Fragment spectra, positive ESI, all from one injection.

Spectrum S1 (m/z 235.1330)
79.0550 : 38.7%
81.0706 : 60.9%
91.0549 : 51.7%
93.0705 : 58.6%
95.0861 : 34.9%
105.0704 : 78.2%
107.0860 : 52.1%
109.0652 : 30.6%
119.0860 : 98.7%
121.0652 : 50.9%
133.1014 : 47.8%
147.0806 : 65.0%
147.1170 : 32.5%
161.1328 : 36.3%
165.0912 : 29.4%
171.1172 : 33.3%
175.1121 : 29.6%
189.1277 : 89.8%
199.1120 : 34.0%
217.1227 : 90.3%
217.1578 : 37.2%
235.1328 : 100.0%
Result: Ion formula C14H19O3+; adduct and structure open. Collision energy 27.5.
Annotated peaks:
- 79.0550 = C6H7+
- 81.0706 = C6H9+
- 91.0549 = C7H7+
- 93.0705 = C7H9+
- 95.0861 = C7H11+
- 105.0704 = C8H9+
- 107.0860 = C8H11+
- 109.0652 = C7H9O+
- 119.0860 = C9H11+
- 121.0652 = C8H9O+
- 133.1014 = C10H13+
- 147.0806 = C10H11O+
- 147.1170 = C11H15+
- 161.1328 = C12H17+
- 165.0912 = C10H13O2+
- 171.1172 = C13H15+
- 175.1121 = C12H15O+
- 189.1277 = C13H17O+
- 199.1120 = C14H15O+
- 217.1227 = C14H17O2+
- 235.1328 = C14H19O3+ precursor

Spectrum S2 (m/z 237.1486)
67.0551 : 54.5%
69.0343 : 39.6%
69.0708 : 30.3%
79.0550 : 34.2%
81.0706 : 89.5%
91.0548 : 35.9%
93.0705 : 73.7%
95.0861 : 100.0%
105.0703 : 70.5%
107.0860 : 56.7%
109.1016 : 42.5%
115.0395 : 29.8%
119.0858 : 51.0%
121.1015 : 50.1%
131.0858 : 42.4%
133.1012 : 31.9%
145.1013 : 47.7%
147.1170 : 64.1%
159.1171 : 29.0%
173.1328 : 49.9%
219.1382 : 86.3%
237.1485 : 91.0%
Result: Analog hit: FA 18:2;O3 | [M+H-2H2O]+ | delta -56.0626 | -C4H8. 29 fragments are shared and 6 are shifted. Ion formula C14H21O3+. Treat the relationship as a lead only. Collision energy 27.5.
Annotated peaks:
- 67.0551 = C5H7+
- 69.0343 = C4H5O+
- 69.0708 = C5H9+
- 79.0550 = C6H7+
- 81.0706 = C6H9+
- 91.0548 = C7H7+
- 93.0705 = C7H9+
- 95.0861 = C7H11+
- 105.0703 = C8H9+
- 107.0860 = C8H11+
- 109.1016 = C8H13+
- 119.0858 = C9H11+
- 121.1015 = C9H13+
- 131.0858 = C10H11+
- 133.1012 = C10H13+
- 145.1013 = C11H13+
- 147.1170 = C11H15+
- 159.1171 = C12H15+
- 173.1328 = C13H17+
- 219.1382 = C14H19O2+
- 237.1485 = C14H21O3+ precursor

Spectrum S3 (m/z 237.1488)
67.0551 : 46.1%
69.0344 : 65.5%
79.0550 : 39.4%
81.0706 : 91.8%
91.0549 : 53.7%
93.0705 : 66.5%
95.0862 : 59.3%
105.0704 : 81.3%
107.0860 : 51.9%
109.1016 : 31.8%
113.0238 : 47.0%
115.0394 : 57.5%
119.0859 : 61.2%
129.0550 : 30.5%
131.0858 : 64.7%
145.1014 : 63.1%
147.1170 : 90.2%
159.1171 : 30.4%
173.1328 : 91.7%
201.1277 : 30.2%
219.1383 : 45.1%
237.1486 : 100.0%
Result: C14H21O3+; most likely C14H20O3 as [M+H]+. No structure assigned. Collision energy 27.5.
Annotated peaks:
- 67.0551 = C5H7+
- 69.0344 = C4H5O+
- 79.0550 = C6H7+
- 81.0706 = C6H9+
- 91.0549 = C7H7+
- 93.0705 = C7H9+
- 95.0862 = C7H11+
- 105.0704 = C8H9+
- 107.0860 = C8H11+
- 109.1016 = C8H13+
- 113.0238 = C5H5O3+
- 115.0394 = C5H7O3+
- 119.0859 = C9H11+
- 129.0550 = C6H9O3+
- 131.0858 = C10H11+
- 145.1014 = C11H13+
- 147.1170 = C11H15+
- 159.1171 = C12H15+
- 173.1328 = C13H17+
- 201.1277 = C14H17O+
- 219.1383 = C14H19O2+
- 237.1486 = C14H21O3+ precursor

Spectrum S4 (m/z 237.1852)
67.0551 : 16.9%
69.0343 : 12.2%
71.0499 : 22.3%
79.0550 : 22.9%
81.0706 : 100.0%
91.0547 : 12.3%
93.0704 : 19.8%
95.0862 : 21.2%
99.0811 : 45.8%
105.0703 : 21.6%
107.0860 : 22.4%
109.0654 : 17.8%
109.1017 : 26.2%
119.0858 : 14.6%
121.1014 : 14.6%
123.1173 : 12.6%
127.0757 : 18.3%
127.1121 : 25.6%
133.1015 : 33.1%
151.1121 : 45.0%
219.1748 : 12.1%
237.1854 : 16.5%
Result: Ion formula C15H25O2+; adduct and structure open. Collision energy 27.5.
Annotated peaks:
- 67.0551 = C5H7+
- 69.0343 = C4H5O+
- 71.0499 = C4H7O+
- 79.0550 = C6H7+
- 81.0706 = C6H9+
- 91.0547 = C7H7+
- 93.0704 = C7H9+
- 95.0862 = C7H11+
- 99.0811 = C6H11O+
- 105.0703 = C8H9+
- 107.0860 = C8H11+
- 109.0654 = C7H9O+
- 109.1017 = C8H13+
- 119.0858 = C9H11+
- 121.1014 = C9H13+
- 123.1173 = C9H15+
- 127.0757 = C7H11O2+
- 127.1121 = C8H15O+
- 133.1015 = C10H13+
- 151.1121 = C10H15O+
- 219.1748 = C15H23O+
- 237.1854 = C15H25O2+ precursor

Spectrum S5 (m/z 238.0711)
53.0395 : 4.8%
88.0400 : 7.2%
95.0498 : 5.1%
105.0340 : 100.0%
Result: Ion formula C11H12NO5+; adduct and structure open. Collision energy 27.5.
Annotated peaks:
- 53.0395 = C4H5+
- 88.0400 = C3H6NO2+
- 95.0498 = C6H7O+
- 105.0340 = C7H5O+

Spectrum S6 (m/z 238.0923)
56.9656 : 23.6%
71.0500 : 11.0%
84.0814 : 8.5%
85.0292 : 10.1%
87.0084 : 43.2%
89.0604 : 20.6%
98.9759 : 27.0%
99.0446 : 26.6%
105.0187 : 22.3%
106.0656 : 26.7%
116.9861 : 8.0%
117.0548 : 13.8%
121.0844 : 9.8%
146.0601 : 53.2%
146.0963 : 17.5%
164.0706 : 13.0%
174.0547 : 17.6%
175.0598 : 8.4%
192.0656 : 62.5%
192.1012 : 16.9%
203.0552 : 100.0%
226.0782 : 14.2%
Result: Ion formula C8H16NO7+; adduct and structure open. Collision energy 27.5.
Annotated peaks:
- 71.0500 = C4H7O+
- 85.0292 = C4H5O2+
- 87.0084 = C3H3O3+
- 89.0604 = C4H9O2+
- 99.0446 = C5H7O2+
- 105.0187 = C3H5O4+
- 117.0548 = C5H9O3+
- 203.0552 = C8H11O6+

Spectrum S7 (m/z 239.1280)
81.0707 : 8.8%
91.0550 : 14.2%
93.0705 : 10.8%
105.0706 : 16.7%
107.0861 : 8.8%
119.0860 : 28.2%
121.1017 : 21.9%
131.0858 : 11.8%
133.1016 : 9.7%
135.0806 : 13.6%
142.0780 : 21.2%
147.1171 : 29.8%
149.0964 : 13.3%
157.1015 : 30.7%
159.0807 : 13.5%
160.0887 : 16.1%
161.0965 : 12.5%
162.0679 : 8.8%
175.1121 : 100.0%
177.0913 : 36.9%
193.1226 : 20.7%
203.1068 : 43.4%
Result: C13H19O4+; most likely C13H18O4 as [M+H]+. No structure assigned. Collision energy 27.5.
Annotated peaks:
- 81.0707 = C6H9+
- 91.0550 = C7H7+
- 93.0705 = C7H9+
- 105.0706 = C8H9+
- 107.0861 = C8H11+
- 119.0860 = C9H11+
- 121.1017 = C9H13+
- 131.0858 = C10H11+
- 133.1016 = C10H13+
- 135.0806 = C9H11O+
- 142.0780 = C11H10+•
- 147.1171 = C11H15+
- 149.0964 = C10H13O+
- 157.1015 = C12H13+
- 159.0807 = C11H11O+
- 160.0887 = C11H12O+•
- 161.0965 = C11H13O+
- 175.1121 = C12H15O+
- 177.0913 = C11H13O2+
- 193.1226 = C12H17O2+
- 203.1068 = C13H15O2+

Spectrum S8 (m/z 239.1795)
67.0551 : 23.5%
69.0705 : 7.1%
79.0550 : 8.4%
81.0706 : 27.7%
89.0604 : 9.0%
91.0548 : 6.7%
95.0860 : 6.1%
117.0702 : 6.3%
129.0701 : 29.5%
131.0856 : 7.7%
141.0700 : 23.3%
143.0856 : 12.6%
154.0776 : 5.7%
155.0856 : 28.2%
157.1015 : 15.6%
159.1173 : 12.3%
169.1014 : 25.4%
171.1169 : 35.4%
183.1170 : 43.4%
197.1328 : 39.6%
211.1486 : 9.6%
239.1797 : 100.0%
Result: Ion formula C18H23+; adduct and structure open. Collision energy 27.5.
Annotated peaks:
- 67.0551 = C5H7+
- 69.0705 = C5H9+
- 79.0550 = C6H7+
- 81.0706 = C6H9+
- 91.0548 = C7H7+
- 95.0860 = C7H11+
- 117.0702 = C9H9+
- 129.0701 = C10H9+
- 131.0856 = C10H11+
- 141.0700 = C11H9+
- 143.0856 = C11H11+
- 154.0776 = C12H10+•
- 155.0856 = C12H11+
- 157.1015 = C12H13+
- 159.1173 = C12H15+
- 169.1014 = C13H13+
- 171.1169 = C13H15+
- 183.1170 = C14H15+
- 197.1328 = C15H17+
- 211.1486 = C16H19+
- 239.1797 = C18H23+ precursor

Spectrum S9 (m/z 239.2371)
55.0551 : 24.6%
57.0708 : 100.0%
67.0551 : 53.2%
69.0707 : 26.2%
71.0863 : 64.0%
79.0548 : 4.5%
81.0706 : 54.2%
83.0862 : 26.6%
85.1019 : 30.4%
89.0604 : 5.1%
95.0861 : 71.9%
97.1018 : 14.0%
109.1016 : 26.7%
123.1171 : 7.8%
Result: Ion formula C16H31O+; adduct and structure open. Collision energy 27.5.
Annotated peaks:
- 55.0551 = C4H7+
- 57.0708 = C4H9+
- 67.0551 = C5H7+
- 69.0707 = C5H9+
- 71.0863 = C5H11+
- 79.0548 = C6H7+
- 81.0706 = C6H9+
- 83.0862 = C6H11+
- 85.1019 = C6H13+
- 95.0861 = C7H11+
- 97.1018 = C7H13+
- 109.1016 = C8H13+
- 123.1171 = C9H15+

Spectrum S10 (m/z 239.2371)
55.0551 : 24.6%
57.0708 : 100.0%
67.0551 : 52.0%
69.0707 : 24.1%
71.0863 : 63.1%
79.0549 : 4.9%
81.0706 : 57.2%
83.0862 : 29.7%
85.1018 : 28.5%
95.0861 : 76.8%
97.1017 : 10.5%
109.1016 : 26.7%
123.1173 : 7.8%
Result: Ion formula C16H31O+; adduct and structure open. Class: Fatty Acyls. Collision energy 27.5.
Annotated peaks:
- 55.0551 = C4H7+
- 57.0708 = C4H9+
- 67.0551 = C5H7+
- 69.0707 = C5H9+
- 71.0863 = C5H11+
- 79.0549 = C6H7+
- 81.0706 = C6H9+
- 83.0862 = C6H11+
- 85.1018 = C6H13+
- 95.0861 = C7H11+
- 97.1017 = C7H13+
- 109.1016 = C8H13+
- 123.1173 = C9H15+

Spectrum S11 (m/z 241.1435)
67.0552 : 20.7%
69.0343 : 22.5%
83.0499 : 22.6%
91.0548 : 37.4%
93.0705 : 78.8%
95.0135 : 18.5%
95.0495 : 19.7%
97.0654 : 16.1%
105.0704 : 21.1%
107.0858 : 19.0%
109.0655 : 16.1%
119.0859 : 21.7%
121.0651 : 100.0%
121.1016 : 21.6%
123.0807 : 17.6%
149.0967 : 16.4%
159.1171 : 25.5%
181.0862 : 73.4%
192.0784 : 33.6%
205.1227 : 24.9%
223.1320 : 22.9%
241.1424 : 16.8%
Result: C13H21O4+; most likely C13H20O4 as [M+H]+. No structure assigned. Collision energy 27.5.
Annotated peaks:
- 67.0552 = C5H7+
- 69.0343 = C4H5O+
- 83.0499 = C5H7O+
- 91.0548 = C7H7+
- 93.0705 = C7H9+
- 95.0135 = C5H3O2+
- 95.0495 = C6H7O+
- 97.0654 = C6H9O+
- 105.0704 = C8H9+
- 107.0858 = C8H11+
- 109.0655 = C7H9O+
- 119.0859 = C9H11+
- 121.0651 = C8H9O+
- 121.1016 = C9H13+
- 123.0807 = C8H11O+
- 149.0967 = C10H13O+
- 159.1171 = C12H15+
- 181.0862 = C10H13O3+
- 205.1227 = C13H17O2+
- 241.1424 = C13H21O4+ precursor

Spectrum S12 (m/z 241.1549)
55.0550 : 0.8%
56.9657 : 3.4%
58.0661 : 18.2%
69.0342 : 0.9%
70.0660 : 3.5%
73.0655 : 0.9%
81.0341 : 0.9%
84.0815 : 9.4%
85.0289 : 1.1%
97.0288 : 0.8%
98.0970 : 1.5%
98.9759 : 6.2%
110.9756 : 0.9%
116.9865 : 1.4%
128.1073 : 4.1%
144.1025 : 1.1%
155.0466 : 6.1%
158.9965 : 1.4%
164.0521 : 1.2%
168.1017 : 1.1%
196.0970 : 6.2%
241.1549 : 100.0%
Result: Ion formula C12H21N2O3+; adduct and structure open. Class: Carboxylic acids and derivatives. Collision energy 27.5.
Ranked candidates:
- 30% N,N-dimethyl-prolyl-proline, C[N+]1(C)CCCC1C(=O)N1CCCC1C(=O)O as [M]+
- 3% CN(C)CCC=CC(=O)N1CCCC1C(=O)O as [M+H]+ (in silico)
- 67% none of these
Annotated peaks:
- 55.0550 = C4H7+
- 58.0661 = C3H8N+
- 69.0342 = C4H5O+
- 70.0660 = C4H8N+
- 73.0655 = C4H9O+
- 81.0341 = C5H5O+
- 84.0815 = C5H10N+
- 85.0289 = C4H5O2+
- 97.0288 = C5H5O2+
- 98.0970 = C6H12N+
- 128.1073 = C7H14NO+
- 144.1025 = C7H14NO2+
- 168.1017 = C9H14NO2+
- 196.0970 = C10H14NO3+
- 241.1549 = C12H21N2O3+ precursor

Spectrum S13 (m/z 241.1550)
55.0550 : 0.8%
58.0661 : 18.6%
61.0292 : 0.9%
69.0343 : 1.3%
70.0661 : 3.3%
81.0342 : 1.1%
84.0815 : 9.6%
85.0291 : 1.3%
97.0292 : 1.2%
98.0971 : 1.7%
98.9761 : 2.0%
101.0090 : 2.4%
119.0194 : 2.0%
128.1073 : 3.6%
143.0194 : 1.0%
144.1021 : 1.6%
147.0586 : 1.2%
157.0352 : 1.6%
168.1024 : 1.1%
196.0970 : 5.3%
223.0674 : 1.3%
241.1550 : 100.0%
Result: Ion formula C12H21N2O3+; adduct and structure open. Collision energy 27.5.
Ranked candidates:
- 30% N,N-dimethyl-prolyl-proline, C[N+]1(C)CCCC1C(=O)N1CCCC1C(=O)O as [M]+
- 3% CN(C)CCC=CC(=O)N1CCCC1C(=O)O as [M+H]+ (in silico)
- 67% none of these
Annotated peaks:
- 55.0550 = C4H7+
- 58.0661 = C3H8N+
- 61.0292 = C2H5O2+
- 69.0343 = C4H5O+
- 70.0661 = C4H8N+
- 81.0342 = C5H5O+
- 84.0815 = C5H10N+
- 85.0291 = C4H5O2+
- 97.0292 = C5H5O2+
- 98.0971 = C6H12N+
- 128.1073 = C7H14NO+
- 144.1021 = C7H14NO2+
- 168.1024 = C9H14NO2+
- 196.0970 = C10H14NO3+
- 241.1550 = C12H21N2O3+ precursor

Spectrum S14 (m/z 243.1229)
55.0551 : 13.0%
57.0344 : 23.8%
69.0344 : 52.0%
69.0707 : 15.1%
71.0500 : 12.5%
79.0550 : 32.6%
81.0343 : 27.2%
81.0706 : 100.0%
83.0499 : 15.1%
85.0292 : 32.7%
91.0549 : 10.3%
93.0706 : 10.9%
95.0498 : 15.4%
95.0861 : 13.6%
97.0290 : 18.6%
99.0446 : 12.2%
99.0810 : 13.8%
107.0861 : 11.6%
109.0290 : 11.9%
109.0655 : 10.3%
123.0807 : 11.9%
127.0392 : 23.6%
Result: Ion formula C12H19O5+; adduct and structure open. Collision energy 27.5.
Annotated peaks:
- 55.0551 = C4H7+
- 57.0344 = C3H5O+
- 69.0344 = C4H5O+
- 69.0707 = C5H9+
- 71.0500 = C4H7O+
- 79.0550 = C6H7+
- 81.0343 = C5H5O+
- 81.0706 = C6H9+
- 83.0499 = C5H7O+
- 85.0292 = C4H5O2+
- 91.0549 = C7H7+
- 93.0706 = C7H9+
- 95.0498 = C6H7O+
- 95.0861 = C7H11+
- 97.0290 = C5H5O2+
- 99.0446 = C5H7O2+
- 99.0810 = C6H11O+
- 107.0861 = C8H11+
- 109.0290 = C6H5O2+
- 109.0655 = C7H9O+
- 123.0807 = C8H11O+
- 127.0392 = C6H7O3+

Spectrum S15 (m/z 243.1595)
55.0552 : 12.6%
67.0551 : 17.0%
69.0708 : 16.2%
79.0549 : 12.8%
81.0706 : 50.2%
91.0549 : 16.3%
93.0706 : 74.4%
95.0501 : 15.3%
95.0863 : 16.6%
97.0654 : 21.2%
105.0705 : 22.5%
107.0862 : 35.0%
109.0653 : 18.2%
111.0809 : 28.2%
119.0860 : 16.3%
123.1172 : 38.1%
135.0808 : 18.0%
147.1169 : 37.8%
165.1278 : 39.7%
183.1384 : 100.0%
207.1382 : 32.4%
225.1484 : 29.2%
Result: Level 3: related to FA 12:2;O2, with +CH2 (+14.0157 Da). (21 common, 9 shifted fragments) Ion C13H23O4+, neutral C13H22O4. The formula is firmer than the structure. Collision energy 27.5.
Annotated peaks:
- 55.0552 = C4H7+
- 67.0551 = C5H7+
- 69.0708 = C5H9+
- 79.0549 = C6H7+
- 81.0706 = C6H9+
- 91.0549 = C7H7+
- 93.0706 = C7H9+
- 95.0501 = C6H7O+
- 95.0863 = C7H11+
- 97.0654 = C6H9O+
- 105.0705 = C8H9+
- 107.0862 = C8H11+
- 109.0653 = C7H9O+
- 111.0809 = C7H11O+
- 119.0860 = C9H11+
- 123.1172 = C9H15+
- 147.1169 = C11H15+
- 165.1278 = C11H17O+
- 183.1384 = C11H19O2+
- 207.1382 = C13H19O2+

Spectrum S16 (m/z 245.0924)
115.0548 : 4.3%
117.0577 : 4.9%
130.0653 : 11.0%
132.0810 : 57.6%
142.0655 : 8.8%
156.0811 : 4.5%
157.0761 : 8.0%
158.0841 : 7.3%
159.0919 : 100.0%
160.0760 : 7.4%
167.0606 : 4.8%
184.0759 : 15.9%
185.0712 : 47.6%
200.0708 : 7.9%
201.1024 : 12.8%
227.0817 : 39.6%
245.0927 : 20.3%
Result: Ion formula C13H13N2O3+; adduct and structure open. Collision energy 27.5.
Ranked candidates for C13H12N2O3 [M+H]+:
- 10% O=C(O)CC(=O)NC=Cc1c[nH]c2ccccc12 (in silico)
- 8% 4-(1H-indol-3-yl)-2-oxopyrrolidine-3-carboxylic acid, O=C(O)C1C(=O)NCC1c1c[nH]c2ccccc12
- 82% none of these
Annotated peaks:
- 115.0548 = C9H7+
- 130.0653 = C9H8N+
- 132.0810 = C9H10N+
- 142.0655 = C10H8N+
- 156.0811 = C11H10N+
- 157.0761 = C10H9N2+
- 159.0919 = C10H11N2+
- 160.0760 = C10H10NO+
- 167.0606 = C11H7N2+
- 184.0759 = C12H10NO+
- 185.0712 = C11H9N2O+
- 200.0708 = C12H10NO2+
- 201.1024 = C12H13N2O+
- 227.0817 = C13H11N2O2+
- 245.0927 = C13H13N2O3+ precursor

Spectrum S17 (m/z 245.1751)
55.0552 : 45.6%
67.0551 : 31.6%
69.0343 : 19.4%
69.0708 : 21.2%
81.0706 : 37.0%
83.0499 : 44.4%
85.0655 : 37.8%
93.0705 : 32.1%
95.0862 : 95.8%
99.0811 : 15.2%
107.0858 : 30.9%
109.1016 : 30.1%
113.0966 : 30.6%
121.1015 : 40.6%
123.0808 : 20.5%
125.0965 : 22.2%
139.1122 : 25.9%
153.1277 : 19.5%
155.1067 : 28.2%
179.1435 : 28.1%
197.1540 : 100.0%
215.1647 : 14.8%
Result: Ion formula C13H25O4+; adduct and structure open. Collision energy 27.5.
Annotated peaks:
- 55.0552 = C4H7+
- 67.0551 = C5H7+
- 69.0343 = C4H5O+
- 69.0708 = C5H9+
- 81.0706 = C6H9+
- 83.0499 = C5H7O+
- 85.0655 = C5H9O+
- 93.0705 = C7H9+
- 95.0862 = C7H11+
- 99.0811 = C6H11O+
- 107.0858 = C8H11+
- 109.1016 = C8H13+
- 113.0966 = C7H13O+
- 121.1015 = C9H13+
- 123.0808 = C8H11O+
- 125.0965 = C8H13O+
- 139.1122 = C9H15O+
- 153.1277 = C10H17O+
- 155.1067 = C9H15O2+
- 179.1435 = C12H19O+
- 197.1540 = C12H21O2+
- 215.1647 = C12H23O3+

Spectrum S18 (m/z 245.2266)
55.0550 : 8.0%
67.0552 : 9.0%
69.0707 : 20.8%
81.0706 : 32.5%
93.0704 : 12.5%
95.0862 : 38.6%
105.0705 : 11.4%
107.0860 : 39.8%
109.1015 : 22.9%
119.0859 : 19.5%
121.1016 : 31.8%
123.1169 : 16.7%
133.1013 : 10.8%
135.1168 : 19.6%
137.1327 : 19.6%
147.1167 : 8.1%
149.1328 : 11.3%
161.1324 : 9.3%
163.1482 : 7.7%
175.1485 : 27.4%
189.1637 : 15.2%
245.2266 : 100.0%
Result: Ion formula C18H29+; adduct and structure open. Collision energy 27.5.
Annotated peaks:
- 55.0550 = C4H7+
- 67.0552 = C5H7+
- 69.0707 = C5H9+
- 81.0706 = C6H9+
- 93.0704 = C7H9+
- 95.0862 = C7H11+
- 105.0705 = C8H9+
- 107.0860 = C8H11+
- 109.1015 = C8H13+
- 119.0859 = C9H11+
- 121.1016 = C9H13+
- 123.1169 = C9H15+
- 133.1013 = C10H13+
- 135.1168 = C10H15+
- 137.1327 = C10H17+
- 147.1167 = C11H15+
- 149.1328 = C11H17+
- 161.1324 = C12H17+
- 163.1482 = C12H19+
- 175.1485 = C13H19+
- 189.1637 = C14H21+
- 245.2266 = C18H29+ precursor

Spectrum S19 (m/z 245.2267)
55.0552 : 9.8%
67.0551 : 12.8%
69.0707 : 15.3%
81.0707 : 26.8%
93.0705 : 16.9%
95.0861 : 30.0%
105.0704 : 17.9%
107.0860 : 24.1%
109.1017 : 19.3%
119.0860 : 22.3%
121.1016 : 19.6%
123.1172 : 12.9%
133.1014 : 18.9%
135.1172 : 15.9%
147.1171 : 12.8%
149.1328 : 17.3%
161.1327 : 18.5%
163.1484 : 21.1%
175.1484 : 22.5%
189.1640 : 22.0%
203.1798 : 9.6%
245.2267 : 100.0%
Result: Ion formula C18H29+; adduct and structure open. Collision energy 27.5.
Annotated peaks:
- 55.0552 = C4H7+
- 67.0551 = C5H7+
- 69.0707 = C5H9+
- 81.0707 = C6H9+
- 93.0705 = C7H9+
- 95.0861 = C7H11+
- 105.0704 = C8H9+
- 107.0860 = C8H11+
- 109.1017 = C8H13+
- 119.0860 = C9H11+
- 121.1016 = C9H13+
- 123.1172 = C9H15+
- 133.1014 = C10H13+
- 135.1172 = C10H15+
- 147.1171 = C11H15+
- 149.1328 = C11H17+
- 161.1327 = C12H17+
- 163.1484 = C12H19+
- 175.1484 = C13H19+
- 189.1640 = C14H21+
- 203.1798 = C15H23+
- 245.2267 = C18H29+ precursor

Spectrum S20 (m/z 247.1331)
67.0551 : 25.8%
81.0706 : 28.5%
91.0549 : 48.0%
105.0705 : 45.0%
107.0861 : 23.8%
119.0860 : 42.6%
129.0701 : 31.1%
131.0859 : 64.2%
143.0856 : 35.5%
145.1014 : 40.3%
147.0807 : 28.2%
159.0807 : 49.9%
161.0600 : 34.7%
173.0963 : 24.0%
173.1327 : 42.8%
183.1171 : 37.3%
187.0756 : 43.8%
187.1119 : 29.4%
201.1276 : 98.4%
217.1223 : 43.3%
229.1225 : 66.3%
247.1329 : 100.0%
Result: Ion formula C15H19O3+; adduct and structure open. Collision energy 27.5.
Annotated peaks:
- 67.0551 = C5H7+
- 81.0706 = C6H9+
- 91.0549 = C7H7+
- 105.0705 = C8H9+
- 107.0861 = C8H11+
- 119.0860 = C9H11+
- 129.0701 = C10H9+
- 131.0859 = C10H11+
- 143.0856 = C11H11+
- 145.1014 = C11H13+
- 147.0807 = C10H11O+
- 159.0807 = C11H11O+
- 161.0600 = C10H9O2+
- 173.0963 = C12H13O+
- 173.1327 = C13H17+
- 183.1171 = C14H15+
- 187.0756 = C12H11O2+
- 187.1119 = C13H15O+
- 201.1276 = C14H17O+
- 217.1223 = C14H17O2+
- 229.1225 = C15H17O2+
- 247.1329 = C15H19O3+ precursor

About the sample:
Organism listed for the study: Euonymus alatus
Mass spectrometer: Q Exactive
Data set: Reference metabolome of Euonymus alatus, several tissues, redundant spectra removed
